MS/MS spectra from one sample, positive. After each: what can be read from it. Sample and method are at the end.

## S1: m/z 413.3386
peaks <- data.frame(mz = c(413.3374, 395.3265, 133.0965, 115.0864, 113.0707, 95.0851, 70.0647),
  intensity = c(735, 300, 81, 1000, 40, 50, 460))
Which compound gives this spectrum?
Likely formula C23H44N2O4 ([M+H]+, ion C23H45N2O4+). Class: Carboxylic acids and derivatives. Observed at 11.8 min.
Peak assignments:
  70.0647 C4H8N+
  95.0851 C7H11+
  115.0864 C5H11N2O+
  133.0965 C5H13N2O2+
  395.3265 C23H43N2O3+ loss of H2O
  413.3374 C23H45N2O4+ precursor

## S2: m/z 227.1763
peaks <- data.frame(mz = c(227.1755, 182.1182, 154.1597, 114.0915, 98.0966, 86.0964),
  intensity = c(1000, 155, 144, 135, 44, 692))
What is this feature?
Likely formula C12H22N2O2 ([M+H]+, ion C12H23N2O2+). Class: Carboxylic acids and derivatives. Observed at 6.0 min.
Peak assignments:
  86.0964 C5H12N+
  98.0966 C6H12N+
  114.0915 C6H12NO+
  154.1597 C10H20N+ loss of C2H3NO2
  182.1182 C10H16NO2+ loss of C2H7N
  227.1755 C12H23N2O2+ precursor
Structure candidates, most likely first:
  Crotetamide, CC=CC(=O)N(CC)C(CC)C(=O)N(C)C as [M+H]+, p=0.38
  Cyclo-(Leu-Ile), CCC(C)C1N=C(O)C(CC(C)C)N=C1O as [M+H]+, p=0.06
  Leucylleucine, CC(C)CC(N)C(=O)NC(CC(C)C)C(=O)O as [M+H-H2O]+, p=0.05
  other, p=0.51

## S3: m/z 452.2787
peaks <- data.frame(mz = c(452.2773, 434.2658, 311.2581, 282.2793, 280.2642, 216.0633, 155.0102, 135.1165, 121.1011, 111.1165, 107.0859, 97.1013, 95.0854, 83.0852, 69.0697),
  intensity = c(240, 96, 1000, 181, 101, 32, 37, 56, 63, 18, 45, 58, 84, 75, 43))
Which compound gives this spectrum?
Fragments are those of a lysophosphatidylethanolamine. Mass fits LPE 16:1, C21H42NO7P, as [M+H]+. Observed at 11.8 min.
Peak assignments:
  69.0697 C5H9+
  83.0852 C6H11+
  95.0854 C7H11+
  97.1013 C7H13+
  107.0859 C8H11+
  121.1011 C9H13+
  135.1165 C10H15+
  280.2642 C18H34NO+
  282.2793 C18H36NO+
  311.2581 C19H35O3+
  434.2658 C21H41NO6P+ loss of H2O
  452.2773 C21H43NO7P+ precursor

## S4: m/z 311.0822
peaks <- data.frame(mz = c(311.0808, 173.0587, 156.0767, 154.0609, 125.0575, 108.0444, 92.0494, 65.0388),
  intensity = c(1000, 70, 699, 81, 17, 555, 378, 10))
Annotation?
Sulfadimethoxine, C12H14N4O4S, [M+H]+, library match (level 2). SMILES COc1cc(NS(=O)(=O)c2ccc(N)cc2)nc(OC)n1. (Benzene and substituted derivatives). Observed at 7.0 min.
Peak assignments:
  65.0388 C5H5+
  92.0494 C6H6N+ (piece *c1ccc(N)cc1)
  108.0444 C6H6NO+
  154.0609 C6H8N3O2+ (piece *Nc1cc(OC)nc(OC)n1)
  156.0767 C6H10N3O2+ (piece *Nc1cc(OC)nc(OC)n1)
  311.0808 C12H15N4O4S+ precursor

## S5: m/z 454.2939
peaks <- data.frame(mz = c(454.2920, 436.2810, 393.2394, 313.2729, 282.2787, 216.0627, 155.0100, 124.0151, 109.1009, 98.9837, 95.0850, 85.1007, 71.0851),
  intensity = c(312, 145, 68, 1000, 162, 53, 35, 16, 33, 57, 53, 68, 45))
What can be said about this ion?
lysophosphatidylethanolamine; LPE 16:0; C21H44NO7P; [M+H]+. Observed at 12.7 min.
Peak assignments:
  71.0851 C5H11+
  85.1007 C6H13+
  95.0850 C7H11+
  98.9837 H4O4P+
  216.0627 C5H15NO6P+
  282.2787 C18H36NO+
  313.2729 C19H37O3+
  393.2394 C19H38O6P+ loss of C2H7NO
  436.2810 C21H43NO6P+ loss of H2O
  454.2920 C21H45NO7P+ precursor

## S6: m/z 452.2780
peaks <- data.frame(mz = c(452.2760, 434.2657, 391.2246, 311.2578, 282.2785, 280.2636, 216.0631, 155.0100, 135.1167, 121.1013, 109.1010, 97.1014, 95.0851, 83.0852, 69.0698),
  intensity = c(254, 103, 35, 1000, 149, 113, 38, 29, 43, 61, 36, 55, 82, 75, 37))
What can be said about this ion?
lysophosphatidylethanolamine; LPE 16:1; C21H42NO7P; [M+H]+. The chain is known only by its carbons and double bonds. Observed at 11.8 min.
Peak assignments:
  83.0852 C6H11+
  95.0851 C7H11+
  97.1014 C7H13+
  121.1013 C9H13+
  135.1167 C10H15+
  280.2636 C18H34NO+
  282.2785 C18H36NO+
  311.2578 C19H35O3+
  434.2657 C21H41NO6P+ loss of H2O
  452.2760 C21H43NO7P+ precursor

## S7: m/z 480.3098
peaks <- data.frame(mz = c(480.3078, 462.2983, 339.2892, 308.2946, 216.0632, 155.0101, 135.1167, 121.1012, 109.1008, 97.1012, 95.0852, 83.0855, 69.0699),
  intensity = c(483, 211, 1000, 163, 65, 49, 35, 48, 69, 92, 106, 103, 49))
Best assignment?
Level 3: LPE 18:1 | C23H46NO7P | [M+H]+. Observed at 12.9 min.
Peak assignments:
  69.0699 C5H9+
  83.0855 C6H11+
  95.0852 C7H11+
  97.1012 C7H13+
  109.1008 C8H13+
  121.1012 C9H13+
  155.0101 C3H8O5P+
  216.0632 C5H15NO6P+
  308.2946 C20H38NO+
  339.2892 C21H39O3+
  462.2983 C23H45NO6P+ loss of H2O
  480.3078 C23H47NO7P+ precursor

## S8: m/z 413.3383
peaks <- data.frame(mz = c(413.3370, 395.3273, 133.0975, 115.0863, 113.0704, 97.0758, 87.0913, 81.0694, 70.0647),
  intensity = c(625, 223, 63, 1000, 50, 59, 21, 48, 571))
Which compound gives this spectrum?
Likely formula C23H44N2O4 ([M+H]+, ion C23H45N2O4+). Class: Carboxylic acids and derivatives. Observed at 11.9 min.
Peak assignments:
  70.0647 C4H8N+
  81.0694 C6H9+
  97.0758 C5H9N2+
  113.0704 C5H9N2O+
  115.0863 C5H11N2O+
  133.0975 C5H13N2O2+
  395.3273 C23H43N2O3+ loss of H2O
  413.3370 C23H45N2O4+ precursor

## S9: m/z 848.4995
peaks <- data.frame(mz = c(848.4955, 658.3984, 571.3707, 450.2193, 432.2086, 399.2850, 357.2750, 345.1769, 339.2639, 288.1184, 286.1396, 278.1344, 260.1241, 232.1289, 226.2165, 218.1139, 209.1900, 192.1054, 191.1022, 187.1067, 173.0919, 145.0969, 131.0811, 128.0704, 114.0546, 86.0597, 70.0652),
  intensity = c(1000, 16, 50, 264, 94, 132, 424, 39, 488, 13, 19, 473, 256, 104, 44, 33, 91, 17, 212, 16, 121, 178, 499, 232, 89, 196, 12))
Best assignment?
Likely formula C38H69N7O14 ([M+H]+, ion C38H70N7O14+). Observed at 10.6 min.
Peak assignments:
  86.0597 C4H8NO+
  114.0546 C5H8NO2+
  128.0704 C6H10NO2+
  131.0811 C5H11N2O2+
  145.0969 C6H13N2O2+
  173.0919 C7H13N2O3+
  191.1022 C7H15N2O4+
  209.1900 C14H25O+
  226.2165 C14H28NO+
  232.1289 C9H18N3O4+
  339.2639 C19H35N2O3+
  848.4955 C38H70N7O14+ precursor
Structure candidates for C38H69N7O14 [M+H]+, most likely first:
  CCCCCCCCCCCC(O)CC(=O)NC(CCCN(O)C(C)=O)C(=O)NC(CCCN(O)C(C)=O)C(=O)NC(CO)C(=O)NC(CCCN(O)C(C)=O)C(=O)O (in silico), p=0.20
  other, p=0.80

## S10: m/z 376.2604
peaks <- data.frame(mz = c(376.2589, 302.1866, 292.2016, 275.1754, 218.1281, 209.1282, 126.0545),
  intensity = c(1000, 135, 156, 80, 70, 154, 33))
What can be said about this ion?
Ion formula C21H34N3O3+; adduct and structure open. Class: Benzene and substituted derivatives. Observed at 10.6 min.
Peak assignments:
  126.0545 C6H8NO2+
  209.1282 C11H17N2O2+
  218.1281 C12H16N3O+
  275.1754 C16H23N2O2+
  292.2016 C16H26N3O2+ loss of C5H8O
  302.1866 C17H24N3O2+ loss of C4H10O
  376.2589 C21H34N3O3+ precursor

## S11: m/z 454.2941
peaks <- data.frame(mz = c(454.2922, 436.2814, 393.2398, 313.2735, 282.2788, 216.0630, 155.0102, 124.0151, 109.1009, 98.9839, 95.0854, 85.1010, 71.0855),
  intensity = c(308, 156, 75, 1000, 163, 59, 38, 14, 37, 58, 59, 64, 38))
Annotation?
Fragments are those of a lysophosphatidylethanolamine. Mass fits LPE 16:0, C21H44NO7P, as [M+H]+. Observed at 12.6 min.
Peak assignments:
  85.1010 C6H13+
  95.0854 C7H11+
  98.9839 H4O4P+
  216.0630 C5H15NO6P+
  282.2788 C18H36NO+
  313.2735 C19H37O3+
  393.2398 C19H38O6P+ loss of C2H7NO
  436.2814 C21H43NO6P+ loss of H2O
  454.2922 C21H45NO7P+ precursor

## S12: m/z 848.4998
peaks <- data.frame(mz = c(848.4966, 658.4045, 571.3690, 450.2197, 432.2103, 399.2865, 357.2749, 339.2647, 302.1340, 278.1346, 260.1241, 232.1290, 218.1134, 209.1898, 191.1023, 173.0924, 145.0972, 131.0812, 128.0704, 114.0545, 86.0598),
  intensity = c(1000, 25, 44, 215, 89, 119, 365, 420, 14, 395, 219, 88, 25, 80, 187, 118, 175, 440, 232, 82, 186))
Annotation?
Likely formula C38H69N7O14 ([M+H]+, ion C38H70N7O14+). Observed at 10.6 min.
Peak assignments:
  86.0598 C4H8NO+
  114.0545 C5H8NO2+
  128.0704 C6H10NO2+
  131.0812 C5H11N2O2+
  145.0972 C6H13N2O2+
  173.0924 C7H13N2O3+
  191.1023 C7H15N2O4+
  209.1898 C14H25O+
  218.1134 C8H16N3O4+
  232.1290 C9H18N3O4+
  339.2647 C19H35N2O3+
  848.4966 C38H70N7O14+ precursor
Structure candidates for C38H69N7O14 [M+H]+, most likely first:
  CCCCCCCCCCCC(O)CC(=O)NC(CCCN(O)C(C)=O)C(=O)NC(CCCN(O)C(C)=O)C(=O)NC(CO)C(=O)NC(CCCN(O)C(C)=O)C(=O)O (in silico), p=0.20
  other, p=0.80

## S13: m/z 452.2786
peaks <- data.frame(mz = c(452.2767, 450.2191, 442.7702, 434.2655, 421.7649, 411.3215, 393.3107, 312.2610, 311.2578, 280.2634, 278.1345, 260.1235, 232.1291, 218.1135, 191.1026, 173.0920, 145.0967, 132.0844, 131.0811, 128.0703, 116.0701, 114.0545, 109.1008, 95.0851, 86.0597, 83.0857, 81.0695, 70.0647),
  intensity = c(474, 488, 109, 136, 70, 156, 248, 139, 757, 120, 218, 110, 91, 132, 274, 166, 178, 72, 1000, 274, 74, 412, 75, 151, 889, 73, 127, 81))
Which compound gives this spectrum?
lysophosphatidylethanolamine; LPE 16:1; C21H42NO7P; [M+H]+. Observed at 12.0 min.
Peak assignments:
  70.0647 C4H8N+
  81.0695 C6H9+
  83.0857 C6H11+
  86.0597 C4H8NO+
  95.0851 C7H11+
  109.1008 C8H13+
  114.0545 C5H8NO2+
  116.0701 C5H10NO2+
  128.0703 C6H10NO2+
  280.2634 C18H34NO+
  311.2578 C19H35O3+
  434.2655 C21H41NO6P+ loss of H2O
  452.2767 C21H43NO7P+ precursor

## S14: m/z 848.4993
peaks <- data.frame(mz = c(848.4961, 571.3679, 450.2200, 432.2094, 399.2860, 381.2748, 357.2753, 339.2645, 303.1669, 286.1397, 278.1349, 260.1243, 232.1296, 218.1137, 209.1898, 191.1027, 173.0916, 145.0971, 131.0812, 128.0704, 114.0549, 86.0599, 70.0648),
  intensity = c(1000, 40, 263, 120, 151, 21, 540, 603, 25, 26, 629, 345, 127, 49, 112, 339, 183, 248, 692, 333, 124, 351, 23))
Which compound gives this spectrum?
Likely formula C38H69N7O14 ([M+H]+, ion C38H70N7O14+). Observed at 10.4 min.
Peak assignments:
  86.0599 C4H8NO+
  114.0549 C5H8NO2+
  128.0704 C6H10NO2+
  131.0812 C5H11N2O2+
  145.0971 C6H13N2O2+
  173.0916 C7H13N2O3+
  191.1027 C7H15N2O4+
  209.1898 C14H25O+
  339.2645 C19H35N2O3+
  848.4961 C38H70N7O14+ precursor
Structure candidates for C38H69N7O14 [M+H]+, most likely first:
  CCCCCCCCCCCC(O)CC(=O)NC(CCCN(O)C(C)=O)C(=O)NC(CCCN(O)C(C)=O)C(=O)NC(CO)C(=O)NC(CCCN(O)C(C)=O)C(=O)O (in silico), p=0.20
  other, p=0.80

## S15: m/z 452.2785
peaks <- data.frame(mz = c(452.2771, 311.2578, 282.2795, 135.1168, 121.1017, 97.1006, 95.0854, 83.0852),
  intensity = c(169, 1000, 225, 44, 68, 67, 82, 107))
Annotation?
Fragments are those of a lysophosphatidylethanolamine. Mass fits LPE 16:1, C21H42NO7P, as [M+H]+. The chain is known only by its carbons and double bonds. Observed at 11.7 min.
Peak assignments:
  83.0852 C6H11+
  95.0854 C7H11+
  97.1006 C7H13+
  121.1017 C9H13+
  135.1168 C10H15+
  282.2795 C18H36NO+
  311.2578 C19H35O3+
  452.2771 C21H43NO7P+ precursor

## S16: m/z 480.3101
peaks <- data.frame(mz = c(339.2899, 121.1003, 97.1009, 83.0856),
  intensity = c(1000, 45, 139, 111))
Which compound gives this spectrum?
Ion formula C23H47NO7P+; adduct and structure open. Class: Glycerophospholipids. Observed at 12.7 min.
Peak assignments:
  83.0856 C6H11+
  97.1009 C7H13+
  121.1003 C9H13+
  339.2899 C21H39O3+

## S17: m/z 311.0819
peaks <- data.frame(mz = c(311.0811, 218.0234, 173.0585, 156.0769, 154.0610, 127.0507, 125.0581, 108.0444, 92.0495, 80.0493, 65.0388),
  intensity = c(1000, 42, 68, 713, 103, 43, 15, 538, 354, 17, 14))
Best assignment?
[M+H]+, C12H14N4O4S, COc1cc(NS(=O)(=O)c2ccc(N)cc2)nc(OC)n1, Sulfadimethoxine [level 2]. Belongs to Benzene and substituted derivatives. Observed at 7.0 min.
Peak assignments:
  65.0388 C5H5+
  80.0493 C5H6N+
  92.0495 C6H6N+ (piece *c1ccc(N)cc1)
  108.0444 C6H6NO+
  127.0507 C5H7N2O2+
  154.0610 C6H8N3O2+ (piece *Nc1cc(OC)nc(OC)n1)
  156.0769 C6H10N3O2+ (piece *Nc1cc(OC)nc(OC)n1)
  218.0234 C6H8N3O4S+ (piece *S(=O)(=O)Nc1cc(OC)nc(OC)n1)
  311.0811 C12H15N4O4S+ precursor

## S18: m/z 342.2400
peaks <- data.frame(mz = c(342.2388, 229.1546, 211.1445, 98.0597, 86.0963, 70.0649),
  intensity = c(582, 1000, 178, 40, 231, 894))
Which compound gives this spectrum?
Putatively diprotin A (C17H31N3O4, [M+H]+): CCC(C)C(N)C(=O)N1CCCC1C(=O)NC(C(=O)O)C(C)CC Stereochemistry is not determined. (Carboxylic acids and derivatives). Observed at 5.6 min.
Peak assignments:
  70.0649 C4H8N+
  86.0963 C5H12N+
  98.0597 C5H8NO+
  211.1445 C11H19N2O2+
  229.1546 C11H21N2O3+
  342.2388 C17H32N3O4+ precursor

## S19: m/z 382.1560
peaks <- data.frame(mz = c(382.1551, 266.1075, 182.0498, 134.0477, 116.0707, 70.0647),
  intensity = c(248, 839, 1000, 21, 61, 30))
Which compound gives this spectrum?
Likely formula C16H23N5O4S ([M+H]+, ion C16H24N5O4S+). Class: Purine nucleosides. Observed at 6.7 min.
Peak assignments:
  116.0707 C5H10NO2+
  182.0498 C6H8N5S+
  266.1075 C11H16N5OS+
  382.1551 C16H24N5O4S+ precursor
Structure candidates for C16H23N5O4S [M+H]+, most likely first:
  CSc1nc(NCC=C(C)CO)c2ncn(C3CC(O)C(CO)O3)c2n1 (in silico), p=0.20
  other, p=0.80

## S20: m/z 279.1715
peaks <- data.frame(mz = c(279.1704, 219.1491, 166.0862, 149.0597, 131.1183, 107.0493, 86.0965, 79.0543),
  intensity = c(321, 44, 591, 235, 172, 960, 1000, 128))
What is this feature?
Likely formula C15H22N2O3 ([M+H]+, ion C15H23N2O3+). Class: Carboxylic acids and derivatives. Observed at 6.1 min.
Peak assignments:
  79.0543 C6H7+
  86.0965 C5H12N+
  107.0493 C7H7O+
  131.1183 C6H15N2O+
  149.0597 C9H9O2+
  166.0862 C9H12NO2+
  219.1491 C13H19N2O+ loss of C2H4O2
  279.1704 C15H23N2O3+ precursor
Structure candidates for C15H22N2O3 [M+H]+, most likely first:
  H-Ile-Phe, CCC(C)C(N)C(=O)NC(Cc1ccccc1)C(=O)O, p=0.09
  H-Leu-Phe-OH, CC(C)CC(N)C(=O)NC(Cc1ccccc1)C(=O)O, p=0.03
  CCC(C)C(N)C(=O)NC(CC(=O)O)c1ccccc1, p=0.03
  other, p=0.85

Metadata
Source: Vibrio
MS platform: impact II
Study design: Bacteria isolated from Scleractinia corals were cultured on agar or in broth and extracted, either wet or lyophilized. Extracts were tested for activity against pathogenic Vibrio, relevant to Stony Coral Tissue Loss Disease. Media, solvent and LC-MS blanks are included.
Extract: Wet
Strain: Cn52-H1
Medium: agar
Data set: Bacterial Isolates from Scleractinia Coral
